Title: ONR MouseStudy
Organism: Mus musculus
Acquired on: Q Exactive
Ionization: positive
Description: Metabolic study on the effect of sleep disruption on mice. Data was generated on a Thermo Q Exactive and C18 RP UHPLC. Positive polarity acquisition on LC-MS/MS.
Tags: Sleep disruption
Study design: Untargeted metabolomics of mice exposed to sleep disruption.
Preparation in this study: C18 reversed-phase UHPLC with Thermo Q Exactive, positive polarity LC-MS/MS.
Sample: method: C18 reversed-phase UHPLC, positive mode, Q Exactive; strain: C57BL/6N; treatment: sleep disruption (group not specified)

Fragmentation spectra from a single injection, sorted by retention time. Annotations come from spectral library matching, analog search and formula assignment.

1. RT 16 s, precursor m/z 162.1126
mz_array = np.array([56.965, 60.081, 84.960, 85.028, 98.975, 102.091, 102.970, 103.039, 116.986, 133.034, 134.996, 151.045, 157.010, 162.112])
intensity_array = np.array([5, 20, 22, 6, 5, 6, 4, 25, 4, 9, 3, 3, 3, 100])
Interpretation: Ion formula C7H16NO3+; adduct and structure open. Estimated probability 1.00.
Peak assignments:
  60.081 C3H10N+
  85.028 C4H5O2+ (loss of C3H11NO)
  102.091 C5H12NO+ (loss of C2H4O2)
  103.039 C4H7O3+ (loss of C3H9N)
  162.112 C7H16NO3+ (precursor)

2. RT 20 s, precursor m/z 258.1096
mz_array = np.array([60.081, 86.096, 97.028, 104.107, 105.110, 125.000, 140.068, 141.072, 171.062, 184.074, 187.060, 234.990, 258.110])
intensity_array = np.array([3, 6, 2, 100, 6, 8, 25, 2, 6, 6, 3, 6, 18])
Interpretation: Formula C8H21NO6P, ion [M]+. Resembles Glycero-3-phosphocholine (C[N+](C)(C)CCOP(=O)(O)OCC(O)CO) but not peak for peak; possibly an isomer. Class: Lipids and lipid-like molecules / Glycerophospholipids.
Peak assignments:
  60.081 C3H10N+
  86.096 C5H12N+
  104.107 C5H14NO+
  125.000 C2H6O4P+
  184.074 C5H15NO4P+ (loss of C3H6O2)
  258.110 C8H21NO6P+ (precursor)

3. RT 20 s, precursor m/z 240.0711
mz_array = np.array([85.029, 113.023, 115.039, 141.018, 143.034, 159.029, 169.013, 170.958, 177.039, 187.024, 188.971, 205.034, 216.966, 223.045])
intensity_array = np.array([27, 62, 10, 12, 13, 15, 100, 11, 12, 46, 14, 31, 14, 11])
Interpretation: Ion C7H14NO8+, likely [M+NH4]+ of C7H10O8; structure open. Estimated probability 0.99.
Peak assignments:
  85.029 C4H5O2+
  113.023 C5H5O3+
  115.039 C5H7O3+
  141.018 C6H5O4+ (loss of CH9NO4)
  143.034 C6H7O4+ (loss of CH7NO4)
  159.029 C6H7O5+ (loss of CH7NO3)
  169.013 C7H5O5+ (loss of H9NO3)
  177.039 C6H9O6+ (loss of CH5NO2)
  187.024 C7H7O6+ (loss of 2 H2O + NH3)
  205.034 C7H9O7+ (loss of H2O + NH3)
  223.045 C7H11O8+ (loss of NH3)

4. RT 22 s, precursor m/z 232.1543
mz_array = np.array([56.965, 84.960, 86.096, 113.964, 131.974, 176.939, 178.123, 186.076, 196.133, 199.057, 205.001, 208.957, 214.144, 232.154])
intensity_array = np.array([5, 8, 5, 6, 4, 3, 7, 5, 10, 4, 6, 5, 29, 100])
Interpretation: Ion formula C11H22NO4+; adduct and structure open. Estimated probability 0.93.
Peak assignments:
  86.096 C5H12N+
  178.123 C11H16NO+ (loss of 3 H2O)
  196.133 C11H18NO2+ (loss of 2 H2O)
  214.144 C11H20NO3+ (loss of H2O)
  232.154 C11H22NO4+ (precursor)

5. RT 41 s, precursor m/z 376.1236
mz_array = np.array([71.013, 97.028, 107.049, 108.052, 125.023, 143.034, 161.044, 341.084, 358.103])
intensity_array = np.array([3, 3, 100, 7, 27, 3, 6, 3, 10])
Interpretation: Ion C15H22NO10+, likely [M+NH4]+ of C15H18O10; structure open. Estimated probability 0.97.
Peak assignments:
  107.049 C7H7O+
  125.023 C6H5O3+
  161.044 C6H9O5+

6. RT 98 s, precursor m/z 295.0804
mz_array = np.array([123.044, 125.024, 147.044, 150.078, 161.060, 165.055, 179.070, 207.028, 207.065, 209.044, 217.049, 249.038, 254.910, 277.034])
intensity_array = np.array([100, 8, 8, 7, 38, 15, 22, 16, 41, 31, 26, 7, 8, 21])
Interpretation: Ion formula probably C14H15O7+. Estimated probability 0.81.
Peak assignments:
  123.044 C7H7O2+
  125.024 C6H5O3+
  147.044 C9H7O2+
  161.060 C10H9O2+
  165.055 C9H9O3+
  179.070 C10H11O3+
  207.028 C10H7O5+ (loss of C4H8O2)
  207.065 C11H11O4+ (loss of C3H4O3)
  209.044 C10H9O5+ (loss of C4H6O2)
  217.049 C12H9O4+ (loss of C2H6O3)
  249.038 C12H9O6+ (loss of C2H6O)

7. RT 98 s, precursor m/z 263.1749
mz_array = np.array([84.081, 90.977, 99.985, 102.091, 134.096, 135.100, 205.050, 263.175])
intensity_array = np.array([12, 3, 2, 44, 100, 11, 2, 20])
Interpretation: Ion C15H23N2O2+, likely [M+H]+ of C15H22N2O2; structure open. Class: Carboxylic acids and derivatives. Estimated probability 0.99.
Peak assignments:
  84.081 C5H10N+
  102.091 C5H12NO+
  134.096 C9H12N+
  263.175 C15H23N2O2+ (precursor)

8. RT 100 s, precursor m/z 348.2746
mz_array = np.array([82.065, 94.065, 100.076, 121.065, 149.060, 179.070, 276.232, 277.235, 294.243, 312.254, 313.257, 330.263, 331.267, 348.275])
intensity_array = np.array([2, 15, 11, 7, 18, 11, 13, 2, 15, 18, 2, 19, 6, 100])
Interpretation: Ion formula probably C18H38NO5+. Estimated probability 0.79.
Peak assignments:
  82.065 C5H8N+
  94.065 C6H8N+
  100.076 C5H10NO+
  121.065 C8H9O+
  149.060 C9H9O2+
  276.232 C18H30NO+ (loss of H8O4)
  294.243 C18H32NO2+ (loss of 3 H2O)
  312.254 C18H34NO3+ (loss of 2 H2O)
  330.263 C18H36NO4+ (loss of H2O)
  348.275 C18H38NO5+ (precursor)

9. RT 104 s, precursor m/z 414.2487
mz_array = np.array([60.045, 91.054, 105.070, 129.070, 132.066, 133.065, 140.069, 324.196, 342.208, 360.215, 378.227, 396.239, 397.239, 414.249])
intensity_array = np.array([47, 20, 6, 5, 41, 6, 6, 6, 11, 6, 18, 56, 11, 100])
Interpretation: Ion C21H36NO7+, likely [M+H]+ of C21H35NO7; structure open. Estimated probability 0.98.
Peak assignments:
  60.045 C2H6NO+
  91.054 C7H7+
  105.070 C8H9+
  129.070 C10H9+
  132.066 C5H10NO3+
  133.065 C9H9O+
  324.196 C21H26NO2+ (loss of H10O5)
  342.208 C21H28NO3+ (loss of H8O4)
  378.227 C21H32NO5+ (loss of 2 H2O)
  396.239 C21H34NO6+ (loss of H2O)
  414.249 C21H36NO7+ (precursor)

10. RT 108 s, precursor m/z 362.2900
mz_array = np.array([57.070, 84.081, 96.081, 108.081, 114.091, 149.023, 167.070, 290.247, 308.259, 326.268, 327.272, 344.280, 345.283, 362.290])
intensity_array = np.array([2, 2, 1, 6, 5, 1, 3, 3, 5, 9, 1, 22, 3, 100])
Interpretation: Ion C19H40NO5+, likely [M+H]+ of C19H39NO5; structure open. Estimated probability 0.94.
Peak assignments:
  57.070 C4H9+
  84.081 C5H10N+
  96.081 C6H10N+
  108.081 C7H10N+
  114.091 C6H12NO+
  167.070 C9H11O3+
  290.247 C19H32NO+ (loss of H8O4)
  308.259 C19H34NO2+ (loss of 3 H2O)
  326.268 C19H36NO3+ (loss of 2 H2O)
  344.280 C19H38NO4+ (loss of H2O)
  362.290 C19H40NO5+ (precursor)

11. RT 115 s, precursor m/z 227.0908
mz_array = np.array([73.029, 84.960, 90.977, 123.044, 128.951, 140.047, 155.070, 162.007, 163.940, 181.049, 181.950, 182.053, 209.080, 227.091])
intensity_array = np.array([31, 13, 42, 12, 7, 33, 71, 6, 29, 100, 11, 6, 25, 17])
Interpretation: Ion C11H15O5+, likely [M+H]+ of C11H14O5; structure open. Class: Organooxygen compounds. Estimated probability 0.98.
Peak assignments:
  73.029 C3H5O2+
  123.044 C7H7O2+
  140.047 C7H8O3+•
  155.070 C8H11O3+ (loss of C3H4O2)
  181.049 C9H9O4+ (loss of C2H6O)
  209.080 C11H13O4+ (loss of H2O)
  227.091 C11H15O5+ (precursor)
Candidates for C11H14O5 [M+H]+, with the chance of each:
  COc1cc(C(=O)CCO)cc(OC)c1O 0.48
  none of these 0.52

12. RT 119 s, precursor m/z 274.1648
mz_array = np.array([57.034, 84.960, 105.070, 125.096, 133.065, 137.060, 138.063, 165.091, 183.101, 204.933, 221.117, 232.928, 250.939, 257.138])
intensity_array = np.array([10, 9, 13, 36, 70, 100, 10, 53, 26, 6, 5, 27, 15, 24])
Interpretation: Ion C13H24NO5+, likely [M+NH4]+ of C13H20O5; structure open. Estimated probability 0.94.
Peak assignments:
  57.034 C3H5O+
  105.070 C8H9+
  125.096 C8H13O+
  133.065 C9H9O+
  137.060 C8H9O2+
  165.091 C10H13O2+
  183.101 C10H15O3+ (loss of C3H9NO2)
  221.117 C13H17O3+ (loss of 2 H2O + NH3)
  257.138 C13H21O5+ (loss of NH3)
Candidates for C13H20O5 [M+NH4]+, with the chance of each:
  2-[4-(3-Hydroxypropyl)-2-methoxyphenoxy]-1,3-propanediol, COc1cc(CCCO)ccc1OC(CO)CO 0.34
  none of these 0.66

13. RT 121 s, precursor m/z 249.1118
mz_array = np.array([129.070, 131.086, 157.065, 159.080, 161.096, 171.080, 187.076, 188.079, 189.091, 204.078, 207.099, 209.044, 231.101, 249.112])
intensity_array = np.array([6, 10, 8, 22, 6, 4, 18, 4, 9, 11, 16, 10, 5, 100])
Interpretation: Ion formula C14H17O4+; adduct and structure open. Estimated probability 1.00.
Peak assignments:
  129.070 C10H9+
  131.086 C10H11+
  157.065 C11H9O+ (loss of C3H8O3)
  159.080 C11H11O+ (loss of C3H6O3)
  161.096 C11H13O+ (loss of C3H4O3)
  171.080 C12H11O+ (loss of C2H6O3)
  187.076 C12H11O2+ (loss of C2H6O2)
  189.091 C12H13O2+ (loss of C2H4O2)
  204.078 C12H12O3+•
  231.101 C14H15O3+ (loss of H2O)
  249.112 C14H17O4+ (precursor)

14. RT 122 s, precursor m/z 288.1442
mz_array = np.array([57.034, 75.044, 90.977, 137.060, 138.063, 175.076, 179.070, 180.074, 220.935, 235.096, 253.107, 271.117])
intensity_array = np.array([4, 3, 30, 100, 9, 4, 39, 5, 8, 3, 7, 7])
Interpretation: Ion C13H22NO6+, likely [M+NH4]+ of C13H18O6; structure open. Estimated probability 0.98.
Peak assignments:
  137.060 C8H9O2+
  179.070 C10H11O3+
  253.107 C13H17O5+ (loss of H2O + NH3)
  271.117 C13H19O6+ (loss of NH3)

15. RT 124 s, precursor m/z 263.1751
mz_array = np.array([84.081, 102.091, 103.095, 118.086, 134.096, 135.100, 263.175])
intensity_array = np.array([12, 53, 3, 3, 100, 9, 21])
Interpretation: Ion C15H23N2O2+, likely [M+H]+ of C15H22N2O2; structure open. Class: Carboxylic acids and derivatives. Estimated probability 0.99.
Peak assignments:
  84.081 C5H10N+
  102.091 C5H12NO+
  134.096 C9H12N+
  263.175 C15H23N2O2+ (precursor)

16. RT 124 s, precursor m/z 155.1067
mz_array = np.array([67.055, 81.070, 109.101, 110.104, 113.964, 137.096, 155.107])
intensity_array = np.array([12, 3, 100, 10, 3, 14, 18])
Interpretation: Ion formula C9H15O2+; adduct and structure open. Estimated probability 1.00.
Peak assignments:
  67.055 C5H7+ (loss of C4H8O2)
  109.101 C8H13+ (loss of CH2O2)
  137.096 C9H13O+ (loss of H2O)
  155.107 C9H15O2+ (precursor)

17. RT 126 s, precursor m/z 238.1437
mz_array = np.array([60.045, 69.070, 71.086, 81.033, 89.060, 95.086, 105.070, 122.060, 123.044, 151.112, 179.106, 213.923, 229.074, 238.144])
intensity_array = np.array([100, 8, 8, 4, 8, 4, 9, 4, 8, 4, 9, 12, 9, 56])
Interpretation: Ion formula C13H20NO3+; adduct and structure open. Estimated probability 0.99.
Peak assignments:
  60.045 C2H6NO+
  69.070 C5H9+
  71.086 C5H11+
  95.086 C7H11+
  105.070 C8H9+
  123.044 C7H7O2+
  151.112 C10H15O+ (loss of C3H5NO2)
  179.106 C11H15O2+ (loss of C2H5NO)
  238.144 C13H20NO3+ (precursor)

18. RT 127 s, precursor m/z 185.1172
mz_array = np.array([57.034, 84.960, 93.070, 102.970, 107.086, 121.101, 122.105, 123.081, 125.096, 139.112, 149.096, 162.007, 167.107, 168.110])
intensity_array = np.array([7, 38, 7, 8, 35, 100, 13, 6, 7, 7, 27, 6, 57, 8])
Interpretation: Ion formula C10H17O3+; adduct and structure open. Estimated probability 1.00.
Peak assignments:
  57.034 C3H5O+
  93.070 C7H9+ (loss of C3H8O3)
  107.086 C8H11+ (loss of C2H6O3)
  121.101 C9H13+ (loss of CH2O2 + H2O)
  123.081 C8H11O+ (loss of C2H6O2)
  125.096 C8H13O+ (loss of C2H4O2)
  139.112 C9H15O+ (loss of CH2O2)
  149.096 C10H13O+ (loss of 2 H2O)
  167.107 C10H15O2+ (loss of H2O)

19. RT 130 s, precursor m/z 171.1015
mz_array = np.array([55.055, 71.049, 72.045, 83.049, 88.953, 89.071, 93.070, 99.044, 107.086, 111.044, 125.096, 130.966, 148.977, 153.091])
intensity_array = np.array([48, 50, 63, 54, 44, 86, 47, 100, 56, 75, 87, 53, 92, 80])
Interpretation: Ion C9H15O3+, likely [M+H]+ of C9H14O3; structure open. Estimated probability 0.92.
Peak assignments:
  55.055 C4H7+
  71.049 C4H7O+
  83.049 C5H7O+ (loss of C4H8O2)
  93.070 C7H9+ (loss of C2H6O3)
  99.044 C5H7O2+ (loss of C4H8O)
  107.086 C8H11+ (loss of CH2O2 + H2O)
  111.044 C6H7O2+ (loss of C3H8O)
  125.096 C8H13O+ (loss of CH2O2)
  153.091 C9H13O2+ (loss of H2O)

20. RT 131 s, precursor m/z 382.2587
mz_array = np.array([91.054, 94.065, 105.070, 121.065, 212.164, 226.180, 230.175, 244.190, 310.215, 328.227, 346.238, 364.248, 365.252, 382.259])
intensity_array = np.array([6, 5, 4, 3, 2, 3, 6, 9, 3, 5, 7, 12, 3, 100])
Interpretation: Ion formula C21H36NO5+; adduct and structure open. Estimated probability 1.00.
Peak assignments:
  91.054 C7H7+
  94.065 C6H8N+
  105.070 C8H9+
  121.065 C8H9O+
  212.164 C12H22NO2+
  226.180 C13H24NO2+
  230.175 C12H24NO3+
  244.190 C13H26NO3+
  310.215 C21H28NO+ (loss of H8O4)
  328.227 C21H30NO2+ (loss of 3 H2O)
  346.238 C21H32NO3+ (loss of 2 H2O)
  364.248 C21H34NO4+ (loss of H2O)
  382.259 C21H36NO5+ (precursor)

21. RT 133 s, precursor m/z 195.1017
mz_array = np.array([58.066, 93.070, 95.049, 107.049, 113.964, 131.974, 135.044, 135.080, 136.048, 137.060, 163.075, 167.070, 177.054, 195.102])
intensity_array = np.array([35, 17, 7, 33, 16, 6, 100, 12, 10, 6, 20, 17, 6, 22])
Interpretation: Ion C11H15O3+, likely [M+H]+ of C11H14O3; structure open. Estimated probability 0.91.
Peak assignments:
  93.070 C7H9+
  95.049 C6H7O+
  107.049 C7H7O+ (loss of C4H8O2)
  135.044 C8H7O2+ (loss of C3H8O)
  135.080 C9H11O+ (loss of C2H4O2)
  137.060 C8H9O2+ (loss of C3H6O)
  163.075 C10H11O2+ (loss of CH4O)
  167.070 C9H11O3+ (loss of C2H4)
  195.102 C11H15O3+ (precursor)

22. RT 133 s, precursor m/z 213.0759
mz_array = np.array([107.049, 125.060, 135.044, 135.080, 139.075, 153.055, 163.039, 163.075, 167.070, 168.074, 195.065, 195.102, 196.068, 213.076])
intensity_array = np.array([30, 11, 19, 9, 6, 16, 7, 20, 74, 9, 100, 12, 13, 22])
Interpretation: Ion C10H13O5+, likely [M+H]+ of C10H12O5; structure open. Estimated probability 0.94.
Peak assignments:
  107.049 C7H7O+
  125.060 C7H9O2+ (loss of C3H4O3)
  135.044 C8H7O2+ (loss of C2H6O3)
  135.080 C9H11O+ (loss of CH2O4)
  139.075 C8H11O2+ (loss of C2H2O3)
  153.055 C8H9O3+ (loss of C2H4O2)
  163.039 C9H7O3+ (loss of CH6O2)
  167.070 C9H11O3+ (loss of CH2O2)
  195.065 C10H11O4+ (loss of H2O)
  213.076 C10H13O5+ (precursor)

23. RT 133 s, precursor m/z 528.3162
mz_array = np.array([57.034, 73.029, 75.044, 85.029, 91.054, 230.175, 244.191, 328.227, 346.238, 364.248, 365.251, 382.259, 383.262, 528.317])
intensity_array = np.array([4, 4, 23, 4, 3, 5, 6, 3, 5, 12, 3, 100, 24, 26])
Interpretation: Ion C27H46NO9+, likely [M+H]+ of C27H45NO9; structure open. Estimated probability 0.91.
Peak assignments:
  57.034 C3H5O+
  73.029 C3H5O2+
  75.044 C3H7O2+
  85.029 C4H5O2+
  230.175 C12H24NO3+
  244.191 C13H26NO3+
  346.238 C21H32NO3+
  364.248 C21H34NO4+
  382.259 C21H36NO5+
  528.317 C27H46NO9+ (precursor)

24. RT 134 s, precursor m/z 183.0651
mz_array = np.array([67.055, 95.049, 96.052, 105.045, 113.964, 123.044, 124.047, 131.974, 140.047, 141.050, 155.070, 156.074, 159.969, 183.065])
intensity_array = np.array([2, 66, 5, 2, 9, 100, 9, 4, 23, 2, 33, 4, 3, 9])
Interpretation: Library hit: Syringaldehyde; C9H10O4; [M+H]+; COc1cc(C=O)cc(OC)c1O. Class: Phenols.
Peak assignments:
  67.055 C5H7+
  95.049 C6H7O+ (loss of C3H4O3)
  123.044 C7H7O2+ (loss of C2H4O2)
  140.047 C7H8O3+•
  155.070 C8H11O3+ (loss of CO)
  183.065 C9H11O4+ (precursor)

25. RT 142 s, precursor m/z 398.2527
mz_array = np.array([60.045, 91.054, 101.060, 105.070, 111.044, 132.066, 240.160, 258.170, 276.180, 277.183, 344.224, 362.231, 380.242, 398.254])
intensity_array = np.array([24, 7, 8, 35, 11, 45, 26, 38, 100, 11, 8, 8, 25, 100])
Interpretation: Ion C21H36NO6+, likely [M+H]+ of C21H35NO6; structure open. Estimated probability 0.97.
Peak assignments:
  60.045 C2H6NO+
  91.054 C7H7+
  101.060 C5H9O2+
  105.070 C8H9+
  111.044 C6H7O2+
  132.066 C5H10NO3+
  240.160 C13H22NO3+
  258.170 C13H24NO4+
  276.180 C13H26NO5+
  344.224 C21H30NO3+ (loss of 3 H2O)
  362.231 C21H32NO4+ (loss of 2 H2O)
  380.242 C21H34NO5+ (loss of H2O)
  398.254 C21H36NO6+ (precursor)

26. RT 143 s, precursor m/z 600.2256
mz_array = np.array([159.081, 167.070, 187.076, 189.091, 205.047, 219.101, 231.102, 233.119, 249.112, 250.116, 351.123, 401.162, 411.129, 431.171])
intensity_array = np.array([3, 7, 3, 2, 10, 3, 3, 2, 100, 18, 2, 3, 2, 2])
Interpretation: Ion C27H38NO14+, likely [M+NH4]+ of C27H34O14; structure open. Class: Lignan glycosides. Estimated probability 0.96.
Peak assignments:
  167.070 C9H11O3+
  249.112 C14H17O4+

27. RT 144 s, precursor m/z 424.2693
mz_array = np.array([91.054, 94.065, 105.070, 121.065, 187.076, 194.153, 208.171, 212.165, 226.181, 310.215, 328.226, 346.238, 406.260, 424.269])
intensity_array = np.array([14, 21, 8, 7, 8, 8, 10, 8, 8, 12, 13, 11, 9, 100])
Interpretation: Ion C23H38NO6+, likely [M+H]+ of C23H37NO6; structure open. Estimated probability 0.93.
Peak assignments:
  91.054 C7H7+
  94.065 C6H8N+
  105.070 C8H9+
  121.065 C8H9O+
  187.076 C12H11O2+
  194.153 C12H20NO+
  208.171 C13H22NO+
  212.165 C12H22NO2+
  226.181 C13H24NO2+
  328.226 C21H30NO2+ (loss of C2H8O4)
  346.238 C21H32NO3+ (loss of C2H6O3)
  406.260 C23H36NO5+ (loss of H2O)
  424.269 C23H38NO6+ (precursor)

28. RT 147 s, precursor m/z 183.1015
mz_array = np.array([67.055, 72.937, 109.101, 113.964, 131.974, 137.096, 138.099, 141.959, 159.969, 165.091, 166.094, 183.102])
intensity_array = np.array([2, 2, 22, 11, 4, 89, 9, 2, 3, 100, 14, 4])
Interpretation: Ion C10H15O3+, likely [M+H]+ of C10H14O3; structure open. Estimated probability 0.94.
Peak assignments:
  109.101 C8H13+ (loss of C2H2O3)
  137.096 C9H13O+ (loss of CH2O2)
  165.091 C10H13O2+ (loss of H2O)
  183.102 C10H15O3+ (precursor)

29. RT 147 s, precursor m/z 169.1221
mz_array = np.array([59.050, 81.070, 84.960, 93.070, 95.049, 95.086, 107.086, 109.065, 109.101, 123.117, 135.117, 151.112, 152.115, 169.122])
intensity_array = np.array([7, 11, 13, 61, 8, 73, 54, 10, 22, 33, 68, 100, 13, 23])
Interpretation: Ion formula C10H17O2+; adduct and structure open. Estimated probability 1.00.
Peak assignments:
  59.050 C3H7O+
  81.070 C6H9+ (loss of C4H8O2)
  93.070 C7H9+ (loss of C3H8O2)
  95.049 C6H7O+ (loss of C4H10O)
  95.086 C7H11+ (loss of C3H6O2)
  107.086 C8H11+ (loss of C2H6O2)
  109.065 C7H9O+ (loss of C3H8O)
  109.101 C8H13+ (loss of C2H4O2)
  123.117 C9H15+ (loss of CH2O2)
  151.112 C10H15O+ (loss of H2O)
  169.122 C10H17O2+ (precursor)

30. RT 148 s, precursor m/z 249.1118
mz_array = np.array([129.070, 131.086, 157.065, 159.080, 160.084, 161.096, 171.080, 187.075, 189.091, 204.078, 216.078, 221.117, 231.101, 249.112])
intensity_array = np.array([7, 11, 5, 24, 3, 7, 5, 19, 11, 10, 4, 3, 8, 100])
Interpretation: Ion formula C14H17O4+; adduct and structure open. Estimated probability 1.00.
Peak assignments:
  129.070 C10H9+
  131.086 C10H11+
  157.065 C11H9O+ (loss of C3H8O3)
  159.080 C11H11O+ (loss of C3H6O3)
  161.096 C11H13O+ (loss of C3H4O3)
  171.080 C12H11O+ (loss of C2H6O3)
  187.075 C12H11O2+ (loss of C2H6O2)
  189.091 C12H13O2+ (loss of C2H4O2)
  204.078 C12H12O3+•
  216.078 C13H12O3+•
  221.117 C13H17O3+ (loss of CO)
  231.101 C14H15O3+ (loss of H2O)
  249.112 C14H17O4+ (precursor)
